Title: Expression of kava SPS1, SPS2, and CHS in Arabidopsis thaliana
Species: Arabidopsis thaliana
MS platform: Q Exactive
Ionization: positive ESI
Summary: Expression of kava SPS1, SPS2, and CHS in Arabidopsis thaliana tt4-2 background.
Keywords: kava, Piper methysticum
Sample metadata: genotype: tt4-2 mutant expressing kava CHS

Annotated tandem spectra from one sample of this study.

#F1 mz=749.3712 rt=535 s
Abundant [20-100%]:
457.168	749.371 [precursor]
Less abundant [5-20%]:
505.243	533.273	731.358 [C42H50F3N4O2S+ (loss of H2O)]
Low abundance [0-5%]:
60.930	221.103 [C10H13N4O2+]	315.196	358.281	399.064	399.119	440.523	467.188	485.204	569.741	587.318 [C35H46F3O2S+]
C42H52F3N4O3S+ fits the precursor and fragments; [M+H]+ of C42H51F3N4O3S. Structure not assigned.

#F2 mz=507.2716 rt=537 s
Abundant [20-100%]:
67.054 [C5H7+]	81.070 [C6H9+]	93.070 [C7H9+]	95.086 [C7H11+]	98.984 [H4O4P+]	107.086 [C8H11+]	109.101 [C8H13+]	121.101 [C9H13+]	155.010 [C3H8O5P+]	335.258 [C21H35O3+]
Less abundant [5-20%]:
57.034 [C3H5O+]	69.070 [C5H9+]	79.054 [C6H7+]	83.086 [C6H11+]	91.054 [C7H7+]	97.101 [C7H13+]	105.070 [C8H9+]	119.086 [C9H11+]	123.117 [C9H15+]	131.086 [C10H11+]	133.101 [C10H13+]	135.117 [C10H15+]	145.101 [C11H13+]	147.117 [C11H15+]	149.133 [C11H17+]	159.117 [C12H15+]	161.133 [C12H17+]	163.148 [C12H19+]	173.021 [C3H10O6P+]	173.133 [C13H17+]	187.148 [C14H19+]	243.210 [C18H27+]	261.222 [C18H29O+]
Low abundance [0-5%]:
175.148 [C13H19+]	247.058 [C6H16O8P+]	317.248 [C21H33O2+]
Lipid LPG 18:3 (C24H43O9P, [M+H]+); chains and positions are not fixed. Estimated probability 0.90.

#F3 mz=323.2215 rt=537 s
Abundant [20-100%]:
81.070 [C6H9+]	91.054 [C7H7+]	93.070 [C7H9+]	95.086 [C7H11+]	105.070 [C8H9+]	107.086 [C8H11+]	119.086 [C9H11+]	121.101 [C9H13+]	131.086 [C10H11+]	133.101 [C10H13+]	135.117 [C10H15+]	145.101 [C11H13+]	147.117 [C11H15+]	157.101 [C12H13+]	171.117 [C13H15+]	189.164 [C14H21+]	203.180 [C15H23+]	213.164 [C16H21+]	231.174 [C16H23O+ (loss of C3H8O3)]
Less abundant [5-20%]:
57.034 [C3H5O+]	67.054 [C5H7+]	69.070 [C5H9+]	79.054 [C6H7+]	85.065 [C5H9O+]	109.101 [C8H13+]	117.070 [C9H9+]	129.070 [C10H9+]	143.085 [C11H11+]	149.132 [C11H17+]	159.117 [C12H15+]	161.132 [C12H17+]	175.112 [C12H15O+]	185.132	187.148 [C14H19+]	189.127 [C13H17O+]	249.185 [C16H25O2+ (loss of C3H6O2)]
Composition C19H31O4+; not identified further. Estimated probability 1.00.

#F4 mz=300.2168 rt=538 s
Abundant [20-100%]:
69.070 [C5H9+]	81.070 [C6H9+]	83.086 [C6H11+]	93.070 [C7H9+]	95.086 [C7H11+]	107.086 [C8H11+]	109.065 [C7H9O+]	119.086 [C9H11+]	121.101 [C9H13+]	123.080 [C8H11O+]	131.086 [C10H11+]	133.101 [C10H13+]	135.080 [C9H11O+]	137.096 [C9H13O+]	145.101 [C11H13+]	149.096 [C10H13O+]	153.091 [C9H13O2+]	163.112 [C11H15O+]	165.091 [C10H13O2+]	201.164 [C15H21+ (loss of CH9NO4)]	219.174 [C15H23O+ (loss of CH7NO3)]	229.158 [C16H21O+ (loss of H9NO3)]	247.169 [C16H23O2+ (loss of 2 H2O + NH3)]	265.180 [C16H25O3+ (loss of H2O + NH3)]
Less abundant [5-20%]:
67.054 [C5H7+]	79.054 [C6H7+]	91.054 [C7H7+]	95.049 [C6H7O+]	97.065 [C6H9O+]	99.080 [C6H11O+]	105.070 [C8H9+]	109.101 [C8H13+]	151.112 [C10H15O+]	167.107 [C10H15O2+]	177.091	211.148 [C16H19+ (loss of H11NO4)]
Likely formula C16H26O4 ([M+NH4]+, ion C16H30NO4+). Estimated probability 1.00.

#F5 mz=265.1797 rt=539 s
Abundant [20-100%]:
67.054 [C5H7+]	69.070 [C5H9+]	79.054 [C6H7+]	81.070 [C6H9+]	83.086 [C6H11+]	91.054 [C7H7+]	93.070 [C7H9+]	95.049 [C6H7O+]	95.086 [C7H11+]	107.050 [C7H7O+]	107.086 [C8H11+]	109.065 [C7H9O+]	117.070 [C9H9+]	119.086 [C9H11+]	121.101 [C9H13+]	131.086 [C10H11+]	135.081 [C9H11O+]	137.096 [C9H13O+]	145.102 [C11H13+]	149.096 [C10H13O+]	163.075	163.112 [C11H15O+]	201.164	219.174	229.159	247.169 [C16H23O2+ (loss of H2O)]	265.180 [precursor]
Less abundant [5-20%]:
55.054 [C4H7+]	97.065 [C6H9O+]	105.070 [C8H9+]	109.101 [C8H13+]	111.080 [C7H11O+]	123.081 [C8H11O+]	133.101 [C10H13+]	145.065	177.091
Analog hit: FA 18:3;O2 | [M+H-H2O]+ | delta -28.0313 | -C2H4. That gives C16H25O3+. Treat the relationship as a lead only. May be an in-source fragment of F4.
